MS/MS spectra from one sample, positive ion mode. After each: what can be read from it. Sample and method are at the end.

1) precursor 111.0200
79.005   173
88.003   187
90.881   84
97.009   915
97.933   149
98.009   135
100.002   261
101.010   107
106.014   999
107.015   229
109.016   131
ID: Unknown. Eluted at 11.9 min.

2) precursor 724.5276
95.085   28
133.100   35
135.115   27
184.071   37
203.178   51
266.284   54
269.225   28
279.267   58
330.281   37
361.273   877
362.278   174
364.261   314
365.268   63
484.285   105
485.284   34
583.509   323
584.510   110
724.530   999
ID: C41H75NO7P+; most likely C41H74NO7P as [M+H]+. No structure assigned. Class: Glycerophospholipids. Estimated probability 0.99. Eluted at 12.0 min.
Peak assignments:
724.530 = C41H75NO7P+ (precursor)
583.509 = C39H67O3+
365.268 = C22H37O4+
361.273 = C23H37O3+
330.281 = C22H36NO+
279.267 = C19H35O+
266.284 = C18H36N+
203.178 = C15H23+
133.100 = C10H13+

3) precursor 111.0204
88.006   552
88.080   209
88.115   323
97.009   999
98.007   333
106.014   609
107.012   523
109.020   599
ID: Not annotated. Eluted at 12.2 min.

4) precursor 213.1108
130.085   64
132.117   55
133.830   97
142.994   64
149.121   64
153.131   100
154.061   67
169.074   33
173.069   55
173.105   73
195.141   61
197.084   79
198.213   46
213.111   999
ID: Unknown. Eluted at 12.2 min.

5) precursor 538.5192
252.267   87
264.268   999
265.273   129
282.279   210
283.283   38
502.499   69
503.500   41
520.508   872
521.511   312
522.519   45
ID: ceramide; Cer 18:1;O2/16:0; C34H67NO3; [M+H]+. Eluted at 12.3 min.
Peak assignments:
520.508 = C34H66NO2+ (loss of H2O)
502.499 = C34H64NO+ (loss of 2 H2O)
282.279 = C18H36NO+
264.268 = C18H34N+
252.267 = C17H34N+

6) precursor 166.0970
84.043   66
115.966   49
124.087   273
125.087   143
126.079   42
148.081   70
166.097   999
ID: C8H12N3O+; most likely C8H11N3O as [M+H]+. No structure assigned. Class: Organonitrogen compounds. Estimated probability 0.94. Eluted at 12.3 min.
Chance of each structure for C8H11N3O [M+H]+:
N-(4,6-dimethylpyrimidin-2-yl)acetamide, CC(=O)Nc1nc(C)cc(C)n1 (0.05)
N-(2,5-dimethylpyrimidin-4-yl)acetamide, CC(=O)Nc1nc(C)ncc1C (in silico) (0.05)
not listed (0.90)
Peak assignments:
166.097 = C8H12N3O+ (precursor)
124.087 = C6H10N3+ (loss of C2H2O)
84.043 = C4H6NO+ (loss of C4H6N2)

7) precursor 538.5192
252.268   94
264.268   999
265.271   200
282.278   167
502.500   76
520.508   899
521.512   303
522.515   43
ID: Head-group and chain ions give ceramide: Cer 18:1;O2/16:0, C34H67NO3, [M+H]+. Eluted at 12.3 min.
Peak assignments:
520.508 = C34H66NO2+ (loss of H2O)
502.500 = C34H64NO+ (loss of 2 H2O)
282.278 = C18H36NO+
264.268 = C18H34N+
252.268 = C17H34N+

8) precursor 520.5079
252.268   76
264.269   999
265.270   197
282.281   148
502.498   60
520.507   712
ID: Ion formula C34H66NO2+; adduct and structure open. Class: Sphingolipids. Estimated probability 1.00. Eluted at 12.3 min.
Peak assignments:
520.507 = C34H66NO2+ (precursor)
502.498 = C34H64NO+ (loss of H2O)
264.269 = C18H34N+
252.268 = C17H34N+

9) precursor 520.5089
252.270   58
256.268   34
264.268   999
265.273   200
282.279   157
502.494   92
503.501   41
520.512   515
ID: Ion formula C34H66NO2+; adduct and structure open. Class: Sphingolipids. Estimated probability 1.00. Eluted at 12.3 min.
Peak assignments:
520.512 = C34H66NO2+ (precursor)
502.494 = C34H64NO+ (loss of H2O)
282.279 = C18H36NO+
264.268 = C18H34N+

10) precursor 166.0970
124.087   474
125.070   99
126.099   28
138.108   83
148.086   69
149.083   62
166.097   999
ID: C8H12N3O+; most likely C8H11N3O as [M+H]+. No structure assigned. Class: Organonitrogen compounds. Estimated probability 0.96. Eluted at 12.4 min.
Chance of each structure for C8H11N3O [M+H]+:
N-(4,6-dimethylpyrimidin-2-yl)acetamide, CC(=O)Nc1nc(C)cc(C)n1 (0.05)
N-(2,5-dimethylpyrimidin-4-yl)acetamide, CC(=O)Nc1nc(C)ncc1C (in silico) (0.05)
not listed (0.90)
Peak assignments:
166.097 = C8H12N3O+ (precursor)
148.086 = C8H10N3+ (loss of H2O)
125.070 = C6H9N2O+ (loss of C2H3N)
124.087 = C6H10N3+ (loss of C2H2O)

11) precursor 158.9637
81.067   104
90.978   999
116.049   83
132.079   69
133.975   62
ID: Unassigned. Eluted at 12.5 min.

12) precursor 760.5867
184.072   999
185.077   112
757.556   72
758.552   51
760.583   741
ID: phosphatidylcholine; PC 34:1; C42H82NO8P; [M+H]+. Eluted at 12.6 min.
Peak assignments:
760.583 = C42H83NO8P+ (precursor)
184.072 = C5H15NO4P+

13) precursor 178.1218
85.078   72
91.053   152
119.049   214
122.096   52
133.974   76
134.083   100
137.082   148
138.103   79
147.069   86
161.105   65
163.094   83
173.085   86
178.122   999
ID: C11H16NO+; most likely C11H15NO as [M+H]+. No structure assigned. Estimated probability 0.94. Eluted at 12.7 min.
Peak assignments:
178.122 = C11H16NO+ (precursor)
137.082 = C8H11NO+•
122.096 = C8H12N+ (loss of C3H4O)
119.049 = C8H7O+ (loss of C3H9N)
91.053 = C7H7+ (loss of C4H9NO)

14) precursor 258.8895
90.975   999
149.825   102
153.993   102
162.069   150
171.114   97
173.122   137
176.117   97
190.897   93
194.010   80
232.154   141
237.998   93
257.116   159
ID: Not annotated. Eluted at 12.8 min.

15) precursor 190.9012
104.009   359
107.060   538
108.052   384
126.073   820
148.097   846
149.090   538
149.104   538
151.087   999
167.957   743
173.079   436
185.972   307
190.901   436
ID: Unassigned. Eluted at 13.0 min.

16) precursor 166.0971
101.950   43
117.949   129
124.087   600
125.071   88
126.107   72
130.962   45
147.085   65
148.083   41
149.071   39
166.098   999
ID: C8H12N3O+; most likely C8H11N3O as [M+H]+. No structure assigned. Estimated probability 0.95. Eluted at 13.0 min.
Chance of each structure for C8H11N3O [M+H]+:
CC(=O)Nc1nc(N)ccc1C (in silico) (0.05)
CC(=O)Nc1ccc(C)c(N)n1 (in silico) (0.04)
CC(=O)Nc1cc(C)cc(N)n1 (in silico) (0.04)
not listed (0.87)
Peak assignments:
166.098 = C8H12N3O+ (precursor)
149.071 = C8H9N2O+ (loss of NH3)
125.071 = C6H9N2O+ (loss of C2H3N)
124.087 = C6H10N3+ (loss of C2H2O)

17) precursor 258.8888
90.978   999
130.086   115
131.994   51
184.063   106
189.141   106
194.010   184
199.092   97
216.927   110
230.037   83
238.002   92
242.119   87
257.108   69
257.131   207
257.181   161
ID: No annotation. Eluted at 13.1 min.

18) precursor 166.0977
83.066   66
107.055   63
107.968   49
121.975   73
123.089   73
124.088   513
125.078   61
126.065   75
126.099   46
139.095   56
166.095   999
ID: No confident match or formula. Eluted at 13.1 min.

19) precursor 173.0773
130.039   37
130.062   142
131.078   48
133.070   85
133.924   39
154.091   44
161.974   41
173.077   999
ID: Unknown. Eluted at 13.6 min.

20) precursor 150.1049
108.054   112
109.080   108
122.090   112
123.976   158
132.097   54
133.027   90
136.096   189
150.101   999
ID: Not annotated. Eluted at 13.7 min.

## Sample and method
Sample origin: Mus musculus
Acquired on: maXis
Run details: health: autism spectrum disorder model
Study: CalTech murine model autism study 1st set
